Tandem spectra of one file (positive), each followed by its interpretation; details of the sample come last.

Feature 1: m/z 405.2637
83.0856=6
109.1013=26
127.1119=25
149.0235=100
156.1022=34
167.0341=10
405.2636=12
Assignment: C24H37O5+; most likely C24H36O5 as [M+H]+. No structure assigned. Class: Benzene and substituted derivatives. Estimated probability 0.94. It comes off at 10.5 min.
Fragment ions: m/z 83.0856 C6H11+ | m/z 109.1013 C8H13+ | m/z 127.1119 C8H15O+ | m/z 149.0235 C8H5O3+ | m/z 167.0341 C8H7O4+ | m/z 405.2636 C24H37O5+ (precursor)
Chance of each structure for C24H36O5 [M+H]+: 2-O-octanoyl 1-O-octyl benzene-1,2-dicarboxylate, CCCCCCCCOC(=O)c1ccccc1C(=O)OC(=O)CCCCCCC 0.07 | CCCCC(CC)COC(=O)c1ccccc1C(=O)OCC(CC)CCC(C)=O (in silico) 0.05 | CCCCCCCCOC(=O)c1ccccc1C(=O)OCCCCCCCC=O (in silico) 0.03 | other 0.85

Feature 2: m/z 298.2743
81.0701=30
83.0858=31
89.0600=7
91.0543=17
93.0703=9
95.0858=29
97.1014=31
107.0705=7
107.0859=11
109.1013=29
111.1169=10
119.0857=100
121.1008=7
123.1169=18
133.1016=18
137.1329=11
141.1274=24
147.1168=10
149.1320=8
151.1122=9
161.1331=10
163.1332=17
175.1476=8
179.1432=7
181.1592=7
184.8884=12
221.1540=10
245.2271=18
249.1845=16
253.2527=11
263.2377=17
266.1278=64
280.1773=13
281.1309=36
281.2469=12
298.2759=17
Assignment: The ion is C18H36NO2+. Estimated probability 1.00. It comes off at 10.5 min.
Fragment ions: m/z 81.0701 C6H9+ | m/z 83.0858 C6H11+ | m/z 91.0543 C7H7+ | m/z 93.0703 C7H9+ | m/z 95.0858 C7H11+ | m/z 97.1014 C7H13+ | m/z 107.0859 C8H11+ | m/z 109.1013 C8H13+ | m/z 111.1169 C8H15+ | m/z 119.0857 C9H11+ | m/z 121.1008 C9H13+ | m/z 123.1169 C9H15+ | m/z 133.1016 C10H13+ | m/z 137.1329 C10H17+ | m/z 141.1274 C9H17O+ | m/z 147.1168 C11H15+ | m/z 149.1320 C11H17+ | m/z 151.1122 C10H15O+ | m/z 161.1331 C12H17+ | m/z 181.1592 C12H21O+ | m/z 245.2271 C18H29+ | m/z 253.2527 C17H33O+ | m/z 263.2377 C18H31O+ | m/z 281.2469 C18H33O2+ | m/z 298.2759 C18H36NO2+ (precursor)

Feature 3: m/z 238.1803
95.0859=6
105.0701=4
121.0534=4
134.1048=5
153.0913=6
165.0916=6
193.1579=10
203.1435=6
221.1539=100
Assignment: The ion is C14H24NO2+. Estimated probability 0.99. It comes off at 10.6 min.
Fragment ions: m/z 95.0859 C7H11+ | m/z 105.0701 C8H9+ | m/z 153.0913 C9H13O2+ | m/z 165.0916 C10H13O2+ | m/z 203.1435 C14H19O+ | m/z 221.1539 C14H21O2+
Chance of each structure for C14H23NO2 [M+H]+: CC1=C(CNCCCC(=O)O)C(C)(C)CC=C1 0.14 | other 0.86

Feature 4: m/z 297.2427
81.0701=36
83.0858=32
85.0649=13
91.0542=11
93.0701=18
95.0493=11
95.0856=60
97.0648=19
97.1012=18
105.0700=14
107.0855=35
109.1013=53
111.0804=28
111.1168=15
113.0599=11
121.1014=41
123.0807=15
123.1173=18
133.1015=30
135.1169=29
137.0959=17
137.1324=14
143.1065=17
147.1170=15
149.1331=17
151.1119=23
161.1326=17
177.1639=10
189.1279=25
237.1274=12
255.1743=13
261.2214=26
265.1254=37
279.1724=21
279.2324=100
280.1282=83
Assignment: The ion is C18H33O3+. Estimated probability 1.00. It comes off at 10.6 min.
Fragment ions: m/z 81.0701 C6H9+ | m/z 83.0858 C6H11+ | m/z 85.0649 C5H9O+ | m/z 91.0542 C7H7+ | m/z 93.0701 C7H9+ | m/z 95.0493 C6H7O+ | m/z 95.0856 C7H11+ | m/z 97.0648 C6H9O+ | m/z 97.1012 C7H13+ | m/z 105.0700 C8H9+ | m/z 107.0855 C8H11+ | m/z 109.1013 C8H13+ | m/z 111.0804 C7H11O+ | m/z 111.1168 C8H15+ | m/z 113.0599 C6H9O2+ | m/z 121.1014 C9H13+ | m/z 123.0807 C8H11O+ | m/z 123.1173 C9H15+ | m/z 133.1015 C10H13+ | m/z 135.1169 C10H15+ | m/z 137.0959 C9H13O+ | m/z 137.1324 C10H17+ | m/z 143.1065 C8H15O2+ | m/z 147.1170 C11H15+ | m/z 149.1331 C11H17+ | m/z 151.1119 C10H15O+ | m/z 161.1326 C12H17+ | m/z 177.1639 C13H21+ | m/z 261.2214 C18H29O+ | m/z 279.2324 C18H31O2+

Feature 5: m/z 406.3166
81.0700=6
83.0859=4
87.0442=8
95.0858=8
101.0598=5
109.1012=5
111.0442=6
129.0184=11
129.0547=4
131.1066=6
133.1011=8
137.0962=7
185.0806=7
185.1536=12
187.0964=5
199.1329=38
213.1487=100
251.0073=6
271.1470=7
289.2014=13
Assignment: The ion is C21H44NO6+. Estimated probability 0.96. It comes off at 10.6 min.
Fragment ions: m/z 81.0700 C6H9+ | m/z 83.0859 C6H11+ | m/z 87.0442 C4H7O2+ | m/z 95.0858 C7H11+ | m/z 101.0598 C5H9O2+ | m/z 109.1012 C8H13+ | m/z 111.0442 C6H7O2+ | m/z 129.0184 C5H5O4+ | m/z 129.0547 C6H9O3+ | m/z 131.1066 C7H15O2+ | m/z 133.1011 C10H13+ | m/z 137.0962 C9H13O+ | m/z 185.0806 C9H13O4+ | m/z 185.1536 C11H21O2+ | m/z 187.0964 C9H15O4+ | m/z 199.1329 C11H19O3+ | m/z 213.1487 C12H21O3+ | m/z 289.2014 C15H29O5+

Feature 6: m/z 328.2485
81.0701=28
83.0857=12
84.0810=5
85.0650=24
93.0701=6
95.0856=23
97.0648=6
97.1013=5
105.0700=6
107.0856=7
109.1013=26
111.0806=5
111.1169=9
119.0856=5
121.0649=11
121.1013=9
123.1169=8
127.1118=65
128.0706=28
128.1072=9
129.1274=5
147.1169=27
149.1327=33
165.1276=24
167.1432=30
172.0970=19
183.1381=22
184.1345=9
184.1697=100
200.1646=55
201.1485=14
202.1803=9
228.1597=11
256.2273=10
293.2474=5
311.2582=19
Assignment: The ion is C18H34NO4+. Estimated probability 0.96. It comes off at 10.6 min.
Fragment ions: m/z 81.0701 C6H9+ | m/z 83.0857 C6H11+ | m/z 84.0810 C5H10N+ | m/z 85.0650 C5H9O+ | m/z 93.0701 C7H9+ | m/z 95.0856 C7H11+ | m/z 97.0648 C6H9O+ | m/z 97.1013 C7H13+ | m/z 105.0700 C8H9+ | m/z 107.0856 C8H11+ | m/z 109.1013 C8H13+ | m/z 111.0806 C7H11O+ | m/z 111.1169 C8H15+ | m/z 119.0856 C9H11+ | m/z 121.0649 C8H9O+ | m/z 121.1013 C9H13+ | m/z 123.1169 C9H15+ | m/z 127.1118 C8H15O+ | m/z 128.0706 C6H10NO2+ | m/z 128.1072 C7H14NO+ | m/z 129.1274 C8H17O+ | m/z 147.1169 C11H15+ | m/z 149.1327 C11H17+ | m/z 165.1276 C11H17O+ | m/z 167.1432 C11H19O+ | m/z 172.0970 C8H14NO3+ | m/z 183.1381 C11H19O2+ | m/z 184.1697 C11H22NO+ | m/z 200.1646 C11H22NO2+ | m/z 201.1485 C11H21O3+ | m/z 202.1803 C11H24NO2+ | m/z 228.1597 C12H22NO3+ | m/z 256.2273 C15H30NO2+

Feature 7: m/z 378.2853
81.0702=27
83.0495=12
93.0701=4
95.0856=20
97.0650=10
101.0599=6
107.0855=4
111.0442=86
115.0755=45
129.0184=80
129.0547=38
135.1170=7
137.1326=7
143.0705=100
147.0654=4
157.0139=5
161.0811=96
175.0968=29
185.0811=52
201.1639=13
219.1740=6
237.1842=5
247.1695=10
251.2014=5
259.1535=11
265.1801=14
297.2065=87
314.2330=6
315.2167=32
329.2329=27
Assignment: C19H40NO6+; most likely C19H36O6 as [M+NH4]+. No structure assigned. Estimated probability 0.94. It comes off at 10.6 min.
Fragment ions: m/z 81.0702 C6H9+ | m/z 83.0495 C5H7O+ | m/z 93.0701 C7H9+ | m/z 95.0856 C7H11+ | m/z 97.0650 C6H9O+ | m/z 101.0599 C5H9O2+ | m/z 107.0855 C8H11+ | m/z 111.0442 C6H7O2+ | m/z 115.0755 C6H11O2+ | m/z 129.0184 C5H5O4+ | m/z 129.0547 C6H9O3+ | m/z 135.1170 C10H15+ | m/z 137.1326 C10H17+ | m/z 143.0705 C7H11O3+ | m/z 147.0654 C6H11O4+ | m/z 161.0811 C7H13O4+ | m/z 175.0968 C8H15O4+ | m/z 185.0811 C9H13O4+ | m/z 201.1639 C15H21+ | m/z 247.1695 C16H23O2+ | m/z 251.2014 C16H27O2+ | m/z 265.1801 C16H25O3+ | m/z 297.2065 C17H29O4+ | m/z 314.2330 C17H32NO4+ | m/z 315.2167 C17H31O5+ | m/z 329.2329 C18H33O5+

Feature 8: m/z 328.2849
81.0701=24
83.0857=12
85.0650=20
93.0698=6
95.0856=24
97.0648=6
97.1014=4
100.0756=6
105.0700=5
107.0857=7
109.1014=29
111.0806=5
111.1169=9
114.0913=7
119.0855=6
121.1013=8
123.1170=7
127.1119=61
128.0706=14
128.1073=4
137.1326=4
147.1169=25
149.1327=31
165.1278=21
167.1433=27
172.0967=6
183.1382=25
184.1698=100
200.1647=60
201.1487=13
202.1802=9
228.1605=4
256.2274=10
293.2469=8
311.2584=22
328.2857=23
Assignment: The ion is C19H38NO3+. Estimated probability 1.00. It comes off at 10.6 min.
Fragment ions: m/z 81.0701 C6H9+ | m/z 83.0857 C6H11+ | m/z 85.0650 C5H9O+ | m/z 93.0698 C7H9+ | m/z 95.0856 C7H11+ | m/z 97.0648 C6H9O+ | m/z 97.1014 C7H13+ | m/z 105.0700 C8H9+ | m/z 107.0857 C8H11+ | m/z 109.1014 C8H13+ | m/z 111.0806 C7H11O+ | m/z 111.1169 C8H15+ | m/z 119.0855 C9H11+ | m/z 121.1013 C9H13+ | m/z 123.1170 C9H15+ | m/z 127.1119 C8H15O+ | m/z 137.1326 C10H17+ | m/z 147.1169 C11H15+ | m/z 149.1327 C11H17+ | m/z 165.1278 C11H17O+ | m/z 167.1433 C11H19O+ | m/z 172.0967 C8H14NO3+ | m/z 183.1382 C11H19O2+ | m/z 184.1698 C11H22NO+ | m/z 200.1647 C11H22NO2+ | m/z 201.1487 C11H21O3+ | m/z 202.1802 C11H24NO2+ | m/z 228.1605 C12H22NO3+ | m/z 256.2274 C15H30NO2+ | m/z 293.2469 C19H33O2+ | m/z 311.2584 C19H35O3+ | m/z 328.2857 C19H38NO3+ (precursor)

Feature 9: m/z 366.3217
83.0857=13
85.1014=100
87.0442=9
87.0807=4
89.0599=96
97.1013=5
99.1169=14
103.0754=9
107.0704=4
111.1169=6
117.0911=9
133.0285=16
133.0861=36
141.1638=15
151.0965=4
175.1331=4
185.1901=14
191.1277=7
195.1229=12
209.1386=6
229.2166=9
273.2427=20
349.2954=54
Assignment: C19H44NO5+; most likely C19H40O5 as [M+NH4]+. No structure assigned. Class: Organooxygen compounds. Estimated probability 0.98. It comes off at 10.7 min.
Fragment ions: m/z 83.0857 C6H11+ | m/z 85.1014 C6H13+ | m/z 87.0442 C4H7O2+ | m/z 87.0807 C5H11O+ | m/z 97.1013 C7H13+ | m/z 99.1169 C7H15+ | m/z 103.0754 C5H11O2+ | m/z 107.0704 C4H11O3+ | m/z 111.1169 C8H15+ | m/z 117.0911 C6H13O2+ | m/z 141.1638 C10H21+ | m/z 151.0965 C6H15O4+ | m/z 175.1331 C9H19O3+ | m/z 185.1901 C12H25O+ | m/z 191.1277 C9H19O4+ | m/z 195.1229 C8H19O5+ | m/z 209.1386 C9H21O5+ | m/z 273.2427 C16H33O3+ | m/z 349.2954 C19H41O5+

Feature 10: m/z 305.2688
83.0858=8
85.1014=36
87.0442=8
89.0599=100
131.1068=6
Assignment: C17H37O4+; most likely C17H36O4 as [M+H]+. No structure assigned. Class: Organooxygen compounds. Estimated probability 0.99. It comes off at 10.7 min.
Fragment ions: m/z 83.0858 C6H11+ | m/z 85.1014 C6H13+ | m/z 87.0442 C4H7O2+ | m/z 131.1068 C7H15O2+
Chance of each structure for C17H36O4 [M+H]+: CCCCCCCCCCOCCOCCOCC(C)O (in silico) 0.17 | CCCCCCCCCCOCCOCCOCCCO (in silico) 0.03 | other 0.80

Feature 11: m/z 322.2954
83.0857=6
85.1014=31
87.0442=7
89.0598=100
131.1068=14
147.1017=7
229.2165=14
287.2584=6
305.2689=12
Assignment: C17H40NO4+; most likely C17H36O4 as [M+NH4]+. No structure assigned. Class: Organooxygen compounds. Estimated probability 0.99. It comes off at 10.7 min.
Fragment ions: m/z 83.0857 C6H11+ | m/z 85.1014 C6H13+ | m/z 87.0442 C4H7O2+ | m/z 131.1068 C7H15O2+ | m/z 147.1017 C7H15O3+ | m/z 229.2165 C14H29O2+ | m/z 287.2584 C17H35O3+ | m/z 305.2689 C17H37O4+
Chance of each structure for C17H36O4 [M+NH4]+: CCCCCCCCCCOCCOCCOCC(C)O (in silico) 0.16 | other 0.84

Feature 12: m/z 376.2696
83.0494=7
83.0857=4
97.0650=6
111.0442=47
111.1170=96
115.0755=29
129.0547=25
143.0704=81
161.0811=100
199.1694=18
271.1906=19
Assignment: C19H38NO6+; most likely C19H34O6 as [M+NH4]+. No structure assigned. Class: Fatty Acyls. Estimated probability 0.96. It comes off at 10.7 min.
Fragment ions: m/z 83.0494 C5H7O+ | m/z 83.0857 C6H11+ | m/z 97.0650 C6H9O+ | m/z 111.0442 C6H7O2+ | m/z 111.1170 C8H15+ | m/z 115.0755 C6H11O2+ | m/z 129.0547 C6H9O3+ | m/z 143.0704 C7H11O3+ | m/z 161.0811 C7H13O4+ | m/z 199.1694 C12H23O2+ | m/z 271.1906 C15H27O4+

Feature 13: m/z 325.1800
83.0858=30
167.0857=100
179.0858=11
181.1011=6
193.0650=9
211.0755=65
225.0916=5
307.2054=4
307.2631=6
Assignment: The ion is C21H25O3+. Estimated probability 0.94. It comes off at 10.7 min.
Fragment ions: m/z 83.0858 C6H11+ | m/z 167.0857 C13H11+ | m/z 179.0858 C14H11+ | m/z 181.1011 C14H13+ | m/z 193.0650 C14H9O+ | m/z 211.0755 C14H11O2+ | m/z 225.0916 C15H13O2+

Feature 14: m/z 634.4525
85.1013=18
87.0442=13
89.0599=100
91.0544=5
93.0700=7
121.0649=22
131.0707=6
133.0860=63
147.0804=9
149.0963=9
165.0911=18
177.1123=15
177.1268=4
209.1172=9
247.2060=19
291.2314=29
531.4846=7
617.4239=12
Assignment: C33H60O10, seen as [M+NH4]+. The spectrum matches Nonoxynol-9, CCCCCCCCCc1ccc(OCCOCCOCCOCCOCCOCCOCCOCCOCCO)cc1 (MSI level 2). Class: Phenol ethers. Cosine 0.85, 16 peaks. It comes off at 10.7 min.
Fragment ions: m/z 85.1013 C6H13+ | m/z 87.0442 C4H7O2+ | m/z 89.0599 C4H9O2+ | m/z 91.0544 C7H7+ benzyl/tropylium | m/z 93.0700 C7H9+ | m/z 121.0649 C8H9O+ | m/z 131.0707 C6H11O3+ | m/z 133.0860 C6H13O3+ | m/z 147.0804 C10H11O+ | m/z 149.0963 C10H13O+ | m/z 165.0911 C10H13O2+ | m/z 177.1123 C8H17O4+ | m/z 209.1172 C12H17O3+ | m/z 247.2060 C17H27O+ | m/z 291.2314 C19H31O2+

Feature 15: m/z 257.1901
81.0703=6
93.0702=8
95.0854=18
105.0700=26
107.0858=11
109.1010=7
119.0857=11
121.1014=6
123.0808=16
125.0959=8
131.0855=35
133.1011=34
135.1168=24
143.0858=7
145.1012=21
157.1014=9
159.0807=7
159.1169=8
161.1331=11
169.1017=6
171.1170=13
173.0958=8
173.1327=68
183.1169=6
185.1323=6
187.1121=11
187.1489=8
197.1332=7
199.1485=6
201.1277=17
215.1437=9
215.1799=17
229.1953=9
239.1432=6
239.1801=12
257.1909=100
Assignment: The ion is C18H25O+. Estimated probability 1.00. It comes off at 10.8 min.
Fragment ions: m/z 81.0703 C6H9+ | m/z 93.0702 C7H9+ | m/z 95.0854 C7H11+ | m/z 105.0700 C8H9+ | m/z 107.0858 C8H11+ | m/z 109.1010 C8H13+ | m/z 119.0857 C9H11+ | m/z 121.1014 C9H13+ | m/z 123.0808 C8H11O+ | m/z 125.0959 C8H13O+ | m/z 131.0855 C10H11+ | m/z 133.1011 C10H13+ | m/z 135.1168 C10H15+ | m/z 143.0858 C11H11+ | m/z 145.1012 C11H13+ | m/z 157.1014 C12H13+ | m/z 159.0807 C11H11O+ | m/z 159.1169 C12H15+ | m/z 161.1331 C12H17+ | m/z 169.1017 C13H13+ | m/z 171.1170 C13H15+ | m/z 173.0958 C12H13O+ | m/z 173.1327 C13H17+ | m/z 183.1169 C14H15+ | m/z 185.1323 C14H17+ | m/z 187.1121 C13H15O+ | m/z 187.1489 C14H19+ | m/z 197.1332 C15H17+ | m/z 199.1485 C15H19+ | m/z 201.1277 C14H17O+ | m/z 215.1437 C15H19O+ | m/z 215.1799 C16H23+ | m/z 229.1953 C17H25+ | m/z 239.1801 C18H23+ | m/z 257.1909 C18H25O+ (precursor)

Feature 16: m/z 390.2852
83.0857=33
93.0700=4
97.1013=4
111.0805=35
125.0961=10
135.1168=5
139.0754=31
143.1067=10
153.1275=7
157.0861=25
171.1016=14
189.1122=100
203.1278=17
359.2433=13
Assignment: The ion is C20H40NO6+. Estimated probability 0.99. It comes off at 10.8 min.
Fragment ions: m/z 83.0857 C6H11+ | m/z 93.0700 C7H9+ | m/z 97.1013 C7H13+ | m/z 111.0805 C7H11O+ | m/z 125.0961 C8H13O+ | m/z 135.1168 C10H15+ | m/z 139.0754 C8H11O2+ | m/z 143.1067 C8H15O2+ | m/z 153.1275 C10H17O+ | m/z 157.0861 C8H13O3+ | m/z 171.1016 C9H15O3+ | m/z 189.1122 C9H17O4+ | m/z 203.1278 C10H19O4+ | m/z 359.2433 C19H35O6+

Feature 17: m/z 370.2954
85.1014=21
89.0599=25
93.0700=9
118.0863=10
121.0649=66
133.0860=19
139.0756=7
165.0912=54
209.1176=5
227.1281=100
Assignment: The ion is C21H40NO4+. Class: Phenol ethers. Estimated probability 1.00. It comes off at 10.8 min.
Fragment ions: m/z 85.1014 C6H13+ | m/z 93.0700 C7H9+ | m/z 121.0649 C8H9O+ | m/z 139.0756 C8H11O2+ | m/z 165.0912 C10H13O2+ | m/z 227.1281 C12H19O4+

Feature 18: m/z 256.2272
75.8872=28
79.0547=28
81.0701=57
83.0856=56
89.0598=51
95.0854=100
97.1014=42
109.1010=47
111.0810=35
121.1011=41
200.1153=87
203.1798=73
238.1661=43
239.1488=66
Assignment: The ion is C15H30NO2+. Estimated probability 0.97. It comes off at 10.8 min.
Fragment ions: m/z 79.0547 C6H7+ | m/z 81.0701 C6H9+ | m/z 83.0856 C6H11+ | m/z 95.0854 C7H11+ | m/z 97.1014 C7H13+ | m/z 109.1010 C8H13+ | m/z 111.0810 C7H11O+ | m/z 121.1011 C9H13+ | m/z 203.1798 C15H23+

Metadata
Source given for the study: environmental samples
MS platform: Q Exactive
Sample: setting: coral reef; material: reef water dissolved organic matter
Title: Moorea2021 Diel PearlJam Recharge
